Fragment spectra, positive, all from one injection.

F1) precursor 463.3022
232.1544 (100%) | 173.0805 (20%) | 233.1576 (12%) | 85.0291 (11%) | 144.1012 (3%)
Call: The ion is C22H43N2O8+. Observed at 0.7 min.
Fragment ions: 85.0291 = C4H5O2+ | 232.1544 = C11H22NO4+

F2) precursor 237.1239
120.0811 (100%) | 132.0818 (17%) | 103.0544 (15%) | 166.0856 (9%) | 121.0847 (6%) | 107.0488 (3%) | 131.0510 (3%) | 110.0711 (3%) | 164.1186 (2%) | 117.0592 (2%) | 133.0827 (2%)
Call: C12H17N2O3+; most likely C12H16N2O3 as [M+H]+. No structure assigned. Likely class: Carboxylic acids and derivatives. Observed at 0.9 min.
Fragment ions: 103.0544 = C8H7+ | 120.0811 = C8H10N+ | 132.0818 = C9H10N+
Chance of each structure for C12H16N2O3 [M+H]+: 2-(ethylcarbamoylamino)-3-phenylpropanoic acid, CCNC(=O)NC(Cc1ccccc1)C(=O)O: 0.14 | Ala-phe, CC(N)C(=O)NC(Cc1ccccc1)C(=O)O: 0.11 | beta-Ala-Phe, NCCC(=O)NC(Cc1ccccc1)C(=O)O: 0.05 | none of these: 0.70

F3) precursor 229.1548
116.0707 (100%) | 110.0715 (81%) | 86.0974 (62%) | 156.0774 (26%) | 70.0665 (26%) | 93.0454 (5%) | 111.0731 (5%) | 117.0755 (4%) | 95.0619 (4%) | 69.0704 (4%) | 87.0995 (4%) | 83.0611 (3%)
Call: C11H21N2O3+; most likely C11H20N2O3 as [M+H]+. No structure assigned. Likely class: Carboxylic acids and derivatives. Observed at 1.0 min.
Fragment ions: 69.0704 = C5H9+ | 70.0665 = C4H8N+ | 86.0974 = C5H12N+ | 93.0454 = C5H5N2+ | 116.0707 = C5H10NO2+
Chance of each structure for C11H20N2O3 [M+H]+: H-Ile-Pro-OH, CCC(C)C(N)C(=O)N1CCCC1C(=O)O: 0.10 | Leucylproline, CC(C)CC(N)C(=O)N1CCCC1C(=O)O: 0.09 | none of these: 0.81

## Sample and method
Source given for the study: food metagenome
MS platform: maXis
Preparation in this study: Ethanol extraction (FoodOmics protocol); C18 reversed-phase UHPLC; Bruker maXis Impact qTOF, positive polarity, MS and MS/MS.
Extract: ethanol
Material: beef
Method: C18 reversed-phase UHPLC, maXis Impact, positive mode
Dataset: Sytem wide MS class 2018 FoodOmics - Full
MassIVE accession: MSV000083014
